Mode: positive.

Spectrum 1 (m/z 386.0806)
{"ions": [[52.958, 53], [70.066, 82, "C4H8N+"], [72.082, 106], [86.097, 161], [110.072, 57, "C5H8N3+"], [120.081, 97, "C8H10N+"], [136.076, 90, "C8H10NO+"], [173.189, 67], [210.055, 663], [210.073, 84], [228.065, 91], [260.055, 166, "C13H10NO5+"], [302.092, 78, "C18H12N3O2+"], [308.920, 88], [338.326, 88], [368.070, 999, "C18H14N3O4S+"], [386.081, 499, "precursor"]]}
Call: C18H16N3O5S+; most likely C18H15N3O5S as [M+H]+. No structure assigned. Observed at 1.9 min.

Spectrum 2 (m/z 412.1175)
{"ions": [[70.066, 45, "C4H8N+"], [86.097, 70, "C5H12N+"], [95.061, 75, "C5H7N2+"], [108.045, 82, "C6H6NO+"], [156.011, 350, "C6H6NO2S+"], [184.087, 177, "C11H10N3+"], [250.064, 999, "C11H12N3O2S+"], [308.897, 36]]}
Call: C17H22N3O7S+; most likely C17H21N3O7S as [M+H]+. No structure assigned. Observed at 1.9 min.
Ranked candidates for C17H21N3O7S [M+H]+: O=S(=O)(Nc1ccccn1)c1ccc(NC2OC(CO)C(O)C(O)C2O)cc1 (0.25); Nc1ccc(S(=O)(=O)N(c2ccccn2)C2OC(CO)C(O)C(O)C2O)cc1 (in silico) (0.05); not listed (0.70)

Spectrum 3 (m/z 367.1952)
{"ions": [[60.061, 48], [60.065, 41], [72.081, 40, "C4H10N+"], [84.081, 73, "C5H10N+"], [86.097, 133, "C5H12N+"], [110.072, 54, "C5H8N3+"], [120.081, 68, "C8H10N+"], [124.076, 55, "C7H10NO+"], [155.043, 356, "C4H8N2NaO3+"], [208.106, 103, "C8H15N3NaO2+"], [250.943, 50], [254.111, 656, "C9H17N3NaO4+"], [257.162, 44, "C11H21N4O3+"], [263.102, 49], [268.126, 361], [367.195, 999, "precursor"]]}
Call: C15H28N4NaO5+; most likely C15H28N4O5 as [M+Na]+. No structure assigned. Observed at 1.9 min.

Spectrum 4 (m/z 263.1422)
{"ions": [[56.050, 354, "C3H6N+"], [61.011, 114, "C2H5S+"], [74.061, 51, "C3H8NO+"], [86.097, 41, "C5H12N+"], [104.053, 999, "C4H10NS+"], [132.102, 59, "C6H14NO2+"], [215.139, 87, "C10H19N2O3+"], [217.139, 32], [263.142, 66, "precursor"]]}
Call: C11H23N2O3S+; most likely C11H22N2O3S as [M+H]+. No structure assigned. Class: Carboxylic acids and derivatives. Observed at 1.6 min.
Ranked candidates for C11H22N2O3S [M+H]+: methionylisoleucine, CCC(C)C(NC(=O)C(N)CCSC)C(=O)O (0.30); Met-Leu, CSCCC(N)C(=O)NC(CC(C)C)C(=O)O (0.17); not listed (0.53)

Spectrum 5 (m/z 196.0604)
{"ions": [[108.045, 60, "C6H6NO+"], [136.039, 498, "C7H6NO2+"], [152.071, 54, "C8H10NO2+"], [178.050, 999, "C9H8NO3+"], [196.060, 370, "precursor"]]}
Call: Ion formula C9H10NO4+; adduct and structure open. Observed at 1.5 min.

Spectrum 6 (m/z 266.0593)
{"ions": [[68.050, 35], [92.050, 134, "C6H6N+"], [93.058, 67], [108.045, 346, "C6H6NO+"], [109.040, 33], [110.048, 190, "C5H6N2O+•"], [111.056, 105, "C5H7N2O+"], [156.011, 999, "C6H6NO2S+"], [173.002, 46, "C5H5N2O3S+"], [200.082, 628, "C11H10N3O+"], [266.059, 678, "precursor"]]}
Call: C11H12N3O3S+; most likely C11H11N3O3S as [M+H]+. No structure assigned. Class: Benzene and substituted derivatives. Observed at 1.8 min.
Ranked candidates for C11H11N3O3S [M+H]+: 5-Hydroxysulfapyridine, Nc1ccc(S(=O)(=O)Nc2ccc(O)cn2)cc1 (0.36); Nc1ccc(S(=O)(=O)Nc2ncccc2O)cc1 (in silico) (0.05); not listed (0.59)

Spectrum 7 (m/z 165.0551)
{"ions": [[109.065, 56, "C7H9O+"], [119.050, 37], [123.044, 312, "C7H7O2+"], [137.060, 999, "C8H9O2+"], [165.055, 745, "precursor"]]}
Call: Ion formula C9H9O3+; adduct and structure open. Observed at 1.0 min.

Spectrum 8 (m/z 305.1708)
{"ions": [[70.066, 40, "C4H8N+"], [82.066, 39], [84.081, 116, "C5H10N+"], [85.029, 43, "C4H5O2+"], [86.097, 117, "C5H12N+"], [100.076, 999, "C5H10NO+"], [116.071, 75, "C5H10NO2+"], [128.071, 45, "C6H10NO2+"], [130.087, 53, "C6H12NO2+"], [132.102, 128, "C6H14NO2+"], [134.060, 70, "C8H8NO+"], [145.098, 56, "C6H13N2O2+"], [146.081, 660, "C6H12NO3+"], [152.071, 386, "C8H10NO2+"], [156.065, 40, "C7H10NO3+"], [158.118, 65, "C8H16NO2+"], [174.096, 39], [241.155, 42, "C12H21N2O3+"], [259.165, 302, "C12H23N2O4+"], [271.822, 33], [287.160, 94], [305.173, 192, "precursor"]]}
Call: C13H25N2O6+; most likely C13H24N2O6 as [M+H]+. No structure assigned. Class: Carboxylic acids and derivatives. Observed at 0.9 min.
Ranked candidates for C13H24N2O6 [M+H]+: CCC(C)C(NC(=O)C(NC(C)C(=O)O)C(C)O)C(=O)O (in silico) (0.05); CCC(C)C(NC(=O)C(C)NC(C(=O)O)C(C)O)C(=O)O (in silico) (0.05); not listed (0.90)

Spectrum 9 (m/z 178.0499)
{"ions": [[80.050, 102, "C5H6N+"], [81.034, 55, "C5H5O+"], [108.045, 509, "C6H6NO+"], [109.029, 28, "C6H5O2+"], [122.060, 44, "C7H8NO+"], [136.039, 320, "C7H6NO2+"], [137.023, 25, "C7H5O3+"], [150.055, 117, "C8H8NO2+"], [154.050, 29], [178.050, 999, "precursor"]]}
Call: Ion formula C9H8NO3+; adduct and structure open. Class: Benzene and substituted derivatives. Observed at 1.9 min.

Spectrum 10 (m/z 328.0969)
{"ions": [[72.082, 46, "C4H10N+"], [84.969, 36], [85.029, 90, "C4H5O2+"], [86.097, 56, "C5H12N+"], [93.034, 58, "C6H5O+"], [95.061, 95, "C5H7N2+"], [108.045, 145, "C6H6NO+"], [113.071, 165, "C5H9N2O+"], [131.082, 75, "C5H11N2O2+"], [134.060, 347, "C8H8NO+"], [150.055, 61, "C8H8NO2+"], [156.011, 44, "C6H6NO2S+"], [162.066, 109, "C8H8N3O+"], [193.866, 44], [198.022, 999, "C8H8NO3S+"], [240.902, 41], [308.808, 94], [310.085, 390, "C13H16N3O4S+"], [328.095, 401, "precursor"]]}
Call: C13H18N3O5S+; most likely C13H17N3O5S as [M+H]+. No structure assigned. Class: Benzene and substituted derivatives. Observed at 1.1 min.
Ranked candidates for C13H17N3O5S [M+H]+: CC(=O)Nc1ccc(S(=O)(=O)NN=C(C)CCC(=O)O)cc1 (0.11); not listed (0.89)

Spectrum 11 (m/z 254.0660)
{"ions": [[50.066, 38], [50.993, 46], [101.024, 127, "C4H5O3+"], [134.871, 48], [136.039, 271, "C7H6NO2+"], [154.050, 502, "C7H8NO3+"], [190.051, 94, "C10H8NO3+"], [192.066, 165, "C10H10NO3+"], [208.061, 53, "C10H10NO4+"], [218.045, 999, "C11H8NO4+"], [236.056, 904, "C11H10NO5+"]]}
Call: C11H12NO6+; most likely C11H11NO6 as [M+H]+. No structure assigned. Class: Benzene and substituted derivatives. Observed at 1.9 min.
Ranked candidates for C11H11NO6 [M+H]+: 5-(3-carboxypropanoylamino)-2-hydroxybenzoic acid, O=C(O)CCC(=O)Nc1ccc(O)c(C(=O)O)c1 (0.49); 4-(3-carboxypropanoylamino)-2-hydroxybenzoic acid, O=C(O)CCC(=O)Nc1ccc(C(=O)O)c(O)c1 (0.12); not listed (0.39)

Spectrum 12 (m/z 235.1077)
{"ions": [[70.066, 100, "C4H8N+"], [82.066, 77, "C5H8N+"], [83.074, 35], [84.081, 40, "C5H10N+"], [136.040, 78, "C7H6NO2+"], [138.055, 16], [152.034, 20], [174.093, 21], [178.050, 21], [189.066, 89, "C10H9N2O2+"], [189.103, 30, "C11H13N2O+"], [208.028, 20], [217.097, 524, "C12H13N2O2+"], [218.081, 20], [235.108, 999, "precursor"]]}
Call: C12H15N2O3+; most likely C12H14N2O3 as [M+H]+. No structure assigned. Observed at 1.7 min.
Ranked candidates for C12H14N2O3 [M+H]+: Kleboxymycin, O=C1c2cccc(O)c2NC(O)C2CCCN12 (0.27); O=C(O)c1ccc(O)c(NC=C2CCCN2)c1 (in silico) (0.06); not listed (0.67)

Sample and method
Organism or sample type: Homo sapiens
Acquired on: Q Exactive
Time: visit T2
Method: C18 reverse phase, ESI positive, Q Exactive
Clinical group: rheumatoid arthritis
Material: feces
Treatment: anti-inflammatory diet
Extract: methanol-water (1:1)
Project: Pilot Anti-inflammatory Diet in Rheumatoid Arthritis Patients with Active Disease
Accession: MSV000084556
